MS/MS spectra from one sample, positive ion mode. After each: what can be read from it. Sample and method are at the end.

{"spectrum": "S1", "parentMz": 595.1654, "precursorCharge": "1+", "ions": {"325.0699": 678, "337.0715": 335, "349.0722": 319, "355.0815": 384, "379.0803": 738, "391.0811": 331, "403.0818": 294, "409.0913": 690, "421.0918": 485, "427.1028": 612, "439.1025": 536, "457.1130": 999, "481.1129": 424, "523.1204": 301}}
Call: Level 2: Vicenin 2 | C27H30O15 | [M+H]+ | O=c1cc(-c2ccc(O)cc2)oc2c(C3OC(CO)C(O)C(O)C3O)c(O)c(C3OC(CO)C(O)C(O)C3O)c(O)c12 Ambiguous: 5,7-dihydroxy-3-(4-hydroxyphenyl)-6,8-bis[3,4,5-trihydroxy-6-(hydroxymethyl)oxan-2-yl]chromen-4-one (O=c1c(-c2ccc(O)cc2)coc2c(C3OC(CO)C(O)C(O)C3O)c(O)c(C3OC(CO)C(O)C(O)C3O)c(O)c12) fits too. Compound class: Phenylpropanoids and polyketides > Flavonoids. Retention time: 3.6 min.
Assigned peaks: 325.0699: C18H13O6+; 337.0715: C19H13O6+; 355.0815: C19H15O7+; 427.1028: C22H19O9+; 457.1130: C23H21O10+; 481.1129: C25H21O10+

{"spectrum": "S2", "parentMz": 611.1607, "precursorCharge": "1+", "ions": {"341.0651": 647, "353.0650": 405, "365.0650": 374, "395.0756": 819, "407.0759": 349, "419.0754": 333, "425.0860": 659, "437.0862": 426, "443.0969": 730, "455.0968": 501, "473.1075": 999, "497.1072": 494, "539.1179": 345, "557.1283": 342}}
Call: Ion formula C27H31O16+; adduct and structure open. Confidence 1.00. Retention time: 3.6 min.
Assigned peaks: 341.0651: C18H13O7+; 353.0650: C19H13O7+; 443.0969: C22H19O10+; 473.1075: C23H21O11+; 497.1072: C25H21O11+; 539.1179: C27H23O12+ (loss of H8O4); 557.1283: C27H25O13+ (loss of 3 H2O)

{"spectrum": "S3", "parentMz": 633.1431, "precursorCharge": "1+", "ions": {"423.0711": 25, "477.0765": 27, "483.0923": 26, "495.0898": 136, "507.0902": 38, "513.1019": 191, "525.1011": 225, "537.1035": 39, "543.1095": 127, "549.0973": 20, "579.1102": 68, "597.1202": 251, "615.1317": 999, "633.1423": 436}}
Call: [M+Na]+ of C27H30O16: Luteolin 6-C-glucoside 8-C-arabinoside, O=c1cc(-c2ccc(O)c(O)c2)oc2c(C3OC(CO)C(O)C(O)C3O)c(O)c(C3OC(CO)C(O)C(O)C3O)c(O)c12, or an isomer much like it. Likely class: Flavonoids. Confidence 0.91. Retention time: 3.6 min.
Possible structures for C27H30O16 [M+Na]+ (probability): Luteolin 6-C-glucoside 8-C-arabinoside, O=c1cc(-c2ccc(O)c(O)c2)oc2c(C3OC(CO)C(O)C(O)C3O)c(O)c(C3OC(CO)C(O)C(O)C3O)c(O)c12: 0.29; not listed: 0.71
Assigned peaks: 495.0898: C23H20NaO11+; 525.1011: C24H22NaO12+; 615.1317: C27H28NaO15+ (loss of H2O); 633.1423: C27H30NaO16+ precursor

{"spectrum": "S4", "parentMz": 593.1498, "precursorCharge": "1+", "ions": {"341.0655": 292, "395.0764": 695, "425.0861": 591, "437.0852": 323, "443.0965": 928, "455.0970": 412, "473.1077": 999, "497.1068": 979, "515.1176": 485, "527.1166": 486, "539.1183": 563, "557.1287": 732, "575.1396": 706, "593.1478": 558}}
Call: Likely formula C27H28O15 ([M+H]+, ion C27H29O15+). Confidence 0.93. Retention time: 3.6 min.
Assigned peaks: 341.0655: C18H13O7+; 395.0764: C21H15O8+; 425.0861: C22H17O9+; 443.0965: C22H19O10+; 455.0970: C23H19O10+; 473.1077: C23H21O11+; 497.1068: C25H21O11+ (loss of C2H8O4); 515.1176: C25H23O12+ (loss of C2H6O3); 539.1183: C27H23O12+ (loss of 3 H2O); 557.1287: C27H25O13+ (loss of 2 H2O); 575.1396: C27H27O14+ (loss of H2O); 593.1478: C27H29O15+ precursor

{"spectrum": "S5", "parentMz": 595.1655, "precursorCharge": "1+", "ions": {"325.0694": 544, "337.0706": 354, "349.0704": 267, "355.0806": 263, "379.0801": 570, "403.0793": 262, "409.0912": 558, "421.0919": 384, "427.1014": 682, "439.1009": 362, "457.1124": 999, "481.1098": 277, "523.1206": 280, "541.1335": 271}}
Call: [M+H]+ of Vicenin 2 (C27H30O15); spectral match. O=c1cc(-c2ccc(O)cc2)oc2c(C3OC(CO)C(O)C(O)C3O)c(O)c(C3OC(CO)C(O)C(O)C3O)c(O)c12 Ambiguous: 5,7-dihydroxy-3-(4-hydroxyphenyl)-6,8-bis[3,4,5-trihydroxy-6-(hydroxymethyl)oxan-2-yl]chromen-4-one (O=c1c(-c2ccc(O)cc2)coc2c(C3OC(CO)C(O)C(O)C3O)c(O)c(C3OC(CO)C(O)C(O)C3O)c(O)c12) fits too. Retention time: 3.6 min.
Assigned peaks: 337.0706: C19H13O6+; 355.0806: C19H15O7+; 427.1014: C22H19O9+; 457.1124: C23H21O10+; 541.1335: C27H25O12+ (loss of 3 H2O)

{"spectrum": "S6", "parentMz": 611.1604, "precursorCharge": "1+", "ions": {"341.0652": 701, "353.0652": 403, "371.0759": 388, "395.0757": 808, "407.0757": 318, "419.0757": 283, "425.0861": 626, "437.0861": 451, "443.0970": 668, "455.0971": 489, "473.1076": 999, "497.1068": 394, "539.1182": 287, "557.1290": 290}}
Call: Ion formula C27H31O16+; adduct and structure open. Confidence 1.00. Retention time: 3.6 min.
Assigned peaks: 341.0652: C18H13O7+; 353.0652: C19H13O7+; 371.0759: C19H15O8+; 443.0970: C22H19O10+; 473.1076: C23H21O11+; 497.1068: C25H21O11+; 539.1182: C27H23O12+ (loss of H8O4); 557.1290: C27H25O13+ (loss of 3 H2O)

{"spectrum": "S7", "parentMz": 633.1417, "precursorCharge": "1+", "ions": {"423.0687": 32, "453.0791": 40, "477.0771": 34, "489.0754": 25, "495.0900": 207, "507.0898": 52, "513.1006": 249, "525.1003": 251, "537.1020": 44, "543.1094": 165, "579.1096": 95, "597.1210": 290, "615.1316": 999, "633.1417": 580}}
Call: [M+Na]+ of C27H30O16: Luteolin 6-C-glucoside 8-C-arabinoside, O=c1cc(-c2ccc(O)c(O)c2)oc2c(C3OC(CO)C(O)C(O)C3O)c(O)c(C3OC(CO)C(O)C(O)C3O)c(O)c12, or an isomer much like it. Likely class: Flavonoids. Confidence 0.91. Retention time: 3.6 min.
Possible structures for C27H30O16 [M+Na]+ (probability): Luteolin 6-C-glucoside 8-C-arabinoside, O=c1cc(-c2ccc(O)c(O)c2)oc2c(C3OC(CO)C(O)C(O)C3O)c(O)c(C3OC(CO)C(O)C(O)C3O)c(O)c12: 0.29; not listed: 0.71
Assigned peaks: 453.0791: C21H18NaO10+; 495.0900: C23H20NaO11+; 513.1006: C23H22NaO12+; 525.1003: C24H22NaO12+; 615.1316: C27H28NaO15+ (loss of H2O); 633.1417: C27H30NaO16+ precursor

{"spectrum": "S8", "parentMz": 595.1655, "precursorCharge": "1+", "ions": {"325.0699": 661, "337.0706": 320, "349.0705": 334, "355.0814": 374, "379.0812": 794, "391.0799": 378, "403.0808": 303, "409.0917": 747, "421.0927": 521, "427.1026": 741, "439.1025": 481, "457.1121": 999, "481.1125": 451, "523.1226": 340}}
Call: Neutral formula C27H30O15 ([M+H]+); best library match Vicenin 2, SMILES O=c1cc(-c2ccc(O)cc2)oc2c(C3OC(CO)C(O)C(O)C3O)c(O)c(C3OC(CO)C(O)C(O)C3O)c(O)c12. Regioisomers cannot be ruled out by MS2. Class: Phenylpropanoids and polyketides / Flavonoids. Retention time: 3.6 min.
Assigned peaks: 325.0699: C18H13O6+; 337.0706: C19H13O6+; 355.0814: C19H15O7+; 427.1026: C22H19O9+; 457.1121: C23H21O10+; 481.1125: C25H21O10+; 523.1226: C27H23O11+ (loss of H8O4)

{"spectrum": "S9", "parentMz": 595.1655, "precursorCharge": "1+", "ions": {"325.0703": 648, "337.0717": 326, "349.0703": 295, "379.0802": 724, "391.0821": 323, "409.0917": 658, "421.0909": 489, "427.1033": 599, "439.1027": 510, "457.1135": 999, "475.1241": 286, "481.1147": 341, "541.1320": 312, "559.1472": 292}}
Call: Putatively Vicenin 2 (C27H30O15, [M+H]+): O=c1cc(-c2ccc(O)cc2)oc2c(C3OC(CO)C(O)C(O)C3O)c(O)c(C3OC(CO)C(O)C(O)C3O)c(O)c12 The spectrum does not separate it from 5,7-dihydroxy-3-(4-hydroxyphenyl)-6,8-bis[3,4,5-trihydroxy-6-(hydroxymethyl)oxan-2-yl]chromen-4-one (O=c1c(-c2ccc(O)cc2)coc2c(C3OC(CO)C(O)C(O)C3O)c(O)c(C3OC(CO)C(O)C(O)C3O)c(O)c12). Retention time: 3.6 min.
Assigned peaks: 325.0703: C18H13O6+; 337.0717: C19H13O6+; 427.1033: C22H19O9+; 457.1135: C23H21O10+; 481.1147: C25H21O10+; 559.1472: C27H27O13+ (loss of 2 H2O)

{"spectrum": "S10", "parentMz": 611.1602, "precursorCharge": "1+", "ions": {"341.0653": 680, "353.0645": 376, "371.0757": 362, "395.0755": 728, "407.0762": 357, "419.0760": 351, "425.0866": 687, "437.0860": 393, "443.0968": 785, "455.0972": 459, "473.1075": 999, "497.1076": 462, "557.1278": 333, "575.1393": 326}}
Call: Ion formula C27H31O16+; adduct and structure open. Confidence 1.00. Retention time: 3.6 min.
Assigned peaks: 341.0653: C18H13O7+; 371.0757: C19H15O8+; 443.0968: C22H19O10+; 473.1075: C23H21O11+; 497.1076: C25H21O11+; 557.1278: C27H25O13+ (loss of 3 H2O); 575.1393: C27H27O14+ (loss of 2 H2O)

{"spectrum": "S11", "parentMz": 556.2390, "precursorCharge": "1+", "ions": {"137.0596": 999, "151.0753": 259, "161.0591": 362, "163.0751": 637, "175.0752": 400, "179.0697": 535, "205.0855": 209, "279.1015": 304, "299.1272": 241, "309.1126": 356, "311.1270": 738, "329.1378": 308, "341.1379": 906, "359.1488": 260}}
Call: Level 2: C26H34O12 | [M+NH4]+ | COc1ccc(C(OC2OC(CO)C(O)C(O)C2O)C(CO)Oc2ccc(C=CCO)cc2OC)cc1O Regioisomers cannot be ruled out by MS2. Belongs to Organooxygen compounds. Retention time: 3.6 min.
Assigned peaks: 137.0596: C8H9O2+; 151.0753: C9H11O2+; 161.0591: C10H9O2+; 163.0751: C10H11O2+; 175.0752: C11H11O2+; 179.0697: C10H11O3+; 205.0855: C12H13O3+; 279.1015: C18H15O3+; 329.1378: C19H21O5+; 359.1488: C20H23O6+

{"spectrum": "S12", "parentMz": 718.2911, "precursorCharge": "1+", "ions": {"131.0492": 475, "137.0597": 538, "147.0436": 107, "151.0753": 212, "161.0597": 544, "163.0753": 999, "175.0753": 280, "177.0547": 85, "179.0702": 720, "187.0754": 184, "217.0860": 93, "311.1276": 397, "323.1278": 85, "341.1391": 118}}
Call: Likely formula C32H44O17 ([M+NH4]+, ion C32H48NO17+). Confidence 0.97. Retention time: 3.7 min.
Possible structures for C32H44O17 [M+NH4]+ (probability): COc1cc(C=CCOC2OC(CO)C(O)C(O)C2O)ccc1OC(CO)C(O)c1ccc(OC2OC(CO)C(O)C(O)C2O)c(OC)c1: 0.14; COc1cc(C=CCO)ccc1OC(CO)C(OC1OC(CO)C(O)C(O)C1O)c1ccc(OC2OC(CO)C(O)C(O)C2O)c(OC)c1 (in silico): 0.03; not listed: 0.83
Assigned peaks: 131.0492: C9H7O+; 137.0597: C8H9O2+; 147.0436: C9H7O2+; 151.0753: C9H11O2+; 161.0597: C10H9O2+; 163.0753: C10H11O2+; 175.0753: C11H11O2+; 177.0547: C10H9O3+; 179.0702: C10H11O3+; 187.0754: C12H11O2+; 217.0860: C13H13O3+; 311.1276: C19H19O4+; 323.1278: C20H19O4+; 341.1391: C20H21O5+

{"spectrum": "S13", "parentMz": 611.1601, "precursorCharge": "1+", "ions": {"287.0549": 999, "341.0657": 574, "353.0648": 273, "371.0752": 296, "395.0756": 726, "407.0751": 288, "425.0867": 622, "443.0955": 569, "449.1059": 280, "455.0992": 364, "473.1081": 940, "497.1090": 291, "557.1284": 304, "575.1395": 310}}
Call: Ion formula C27H31O16+; adduct and structure open. Confidence 1.00. Retention time: 3.7 min.
Assigned peaks: 287.0549: C15H11O6+; 341.0657: C18H13O7+; 353.0648: C19H13O7+; 371.0752: C19H15O8+; 473.1081: C23H21O11+; 497.1090: C25H21O11+; 557.1284: C27H25O13+ (loss of 3 H2O); 575.1395: C27H27O14+ (loss of 2 H2O)

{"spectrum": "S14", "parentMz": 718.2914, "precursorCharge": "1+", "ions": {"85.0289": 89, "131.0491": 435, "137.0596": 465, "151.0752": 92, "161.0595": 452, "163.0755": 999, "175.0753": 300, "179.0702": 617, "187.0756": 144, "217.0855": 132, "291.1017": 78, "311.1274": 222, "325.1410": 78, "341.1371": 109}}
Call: Likely formula C32H44O17 ([M+NH4]+, ion C32H48NO17+). Confidence 0.96. Retention time: 3.7 min.
Possible structures for C32H44O17 [M+NH4]+ (probability): COc1cc(C=CCOC2OC(CO)C(O)C(O)C2O)ccc1OC(CO)C(O)c1ccc(OC2OC(CO)C(O)C(O)C2O)c(OC)c1: 0.14; COc1cc(C=CCO)ccc1OC(CO)C(OC1OC(CO)C(O)C(O)C1O)c1ccc(OC2OC(CO)C(O)C(O)C2O)c(OC)c1 (in silico): 0.03; not listed: 0.83
Assigned peaks: 85.0289: C4H5O2+; 131.0491: C9H7O+; 137.0596: C8H9O2+; 151.0752: C9H11O2+; 161.0595: C10H9O2+; 163.0755: C10H11O2+; 175.0753: C11H11O2+; 179.0702: C10H11O3+; 187.0756: C12H11O2+; 217.0855: C13H13O3+; 291.1017: C19H15O3+; 311.1274: C19H19O4+

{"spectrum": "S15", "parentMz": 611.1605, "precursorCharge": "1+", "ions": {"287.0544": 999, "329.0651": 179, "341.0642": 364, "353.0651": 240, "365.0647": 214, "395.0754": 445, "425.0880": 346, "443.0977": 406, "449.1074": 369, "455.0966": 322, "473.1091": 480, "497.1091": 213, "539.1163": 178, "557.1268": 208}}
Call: Ion formula C27H31O16+; adduct and structure open. Confidence 1.00. Retention time: 3.7 min.
Assigned peaks: 287.0544: C15H11O6+; 329.0651: C17H13O7+; 353.0651: C19H13O7+; 443.0977: C22H19O10+; 449.1074: C21H21O11+; 473.1091: C23H21O11+; 497.1091: C25H21O11+

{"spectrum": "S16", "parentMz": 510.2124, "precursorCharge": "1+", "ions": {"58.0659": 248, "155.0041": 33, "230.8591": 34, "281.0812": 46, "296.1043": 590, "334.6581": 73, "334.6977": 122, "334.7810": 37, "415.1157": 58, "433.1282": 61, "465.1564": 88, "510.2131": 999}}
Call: No annotation. Retention time: 3.7 min.

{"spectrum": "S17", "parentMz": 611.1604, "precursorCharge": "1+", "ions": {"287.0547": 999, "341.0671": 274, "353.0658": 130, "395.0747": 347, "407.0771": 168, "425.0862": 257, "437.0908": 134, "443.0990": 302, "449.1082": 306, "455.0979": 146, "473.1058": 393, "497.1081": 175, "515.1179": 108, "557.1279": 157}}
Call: Ion formula C27H31O16+; adduct and structure open. Confidence 1.00. Retention time: 3.7 min.
Assigned peaks: 287.0547: C15H11O6+; 341.0671: C18H13O7+; 353.0658: C19H13O7+; 443.0990: C22H19O10+; 449.1082: C21H21O11+; 497.1081: C25H21O11+; 515.1179: C25H23O12+ (loss of C2H8O4); 557.1279: C27H25O13+ (loss of 3 H2O)

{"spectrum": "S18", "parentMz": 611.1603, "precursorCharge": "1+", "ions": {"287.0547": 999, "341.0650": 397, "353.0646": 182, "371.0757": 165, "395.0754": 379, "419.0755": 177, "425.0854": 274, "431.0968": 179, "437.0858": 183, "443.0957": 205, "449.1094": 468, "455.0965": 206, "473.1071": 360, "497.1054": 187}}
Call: Ion formula C27H31O16+; adduct and structure open. Confidence 1.00. Retention time: 3.7 min.
Assigned peaks: 287.0547: C15H11O6+; 341.0650: C18H13O7+; 371.0757: C19H15O8+; 431.0968: C21H19O10+; 449.1094: C21H21O11+; 473.1071: C23H21O11+

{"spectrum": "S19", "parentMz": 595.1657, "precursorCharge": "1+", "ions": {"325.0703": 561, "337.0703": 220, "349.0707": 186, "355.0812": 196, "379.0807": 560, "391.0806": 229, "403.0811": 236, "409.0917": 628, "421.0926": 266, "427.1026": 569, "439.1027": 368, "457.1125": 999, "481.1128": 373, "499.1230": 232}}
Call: [M+H]+, C27H30O15, C1(O)C(c2c(O)c(C3OC(CO)C(O)C(O)C3O)c3oc(-c4ccc(O)cc4)cc(=O)c3c2O)OC(CO)C(O)C1O, Vicenin 2 [level 2]. Retention time: 3.7 min.
Assigned peaks: 325.0703: C18H13O6+; 337.0703: C19H13O6+; 355.0812: C19H15O7+; 427.1026: C22H19O9+; 457.1125: C23H21O10+; 481.1128: C25H21O10+; 499.1230: C25H23O11+ (loss of C2H8O4)

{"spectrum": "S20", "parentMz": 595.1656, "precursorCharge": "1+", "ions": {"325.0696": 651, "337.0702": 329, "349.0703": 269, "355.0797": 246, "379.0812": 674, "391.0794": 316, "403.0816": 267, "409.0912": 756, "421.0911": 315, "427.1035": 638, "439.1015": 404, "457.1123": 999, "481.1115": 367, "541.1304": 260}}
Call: Putatively Vicenin 2 (C27H30O15, [M+H]+): O=c1cc(-c2ccc(O)cc2)oc2c(C3OC(CO)C(O)C(O)C3O)c(O)c(C3OC(CO)C(O)C(O)C3O)c(O)c12 The spectrum does not separate it from 5,7-dihydroxy-3-(4-hydroxyphenyl)-6,8-bis[3,4,5-trihydroxy-6-(hydroxymethyl)oxan-2-yl]chromen-4-one (O=c1c(-c2ccc(O)cc2)coc2c(C3OC(CO)C(O)C(O)C3O)c(O)c(C3OC(CO)C(O)C(O)C3O)c(O)c12). Retention time: 3.7 min.
Assigned peaks: 337.0702: C19H13O6+; 427.1035: C22H19O9+; 457.1123: C23H21O10+

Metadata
Source: Thalictrum dioicum
Instrument: Orbitrap Fusion
Study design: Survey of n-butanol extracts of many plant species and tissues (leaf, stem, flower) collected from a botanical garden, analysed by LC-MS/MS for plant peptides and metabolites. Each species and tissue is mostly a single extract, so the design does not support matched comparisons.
Material: stem
Setting: botanical garden, adult live plants
Study: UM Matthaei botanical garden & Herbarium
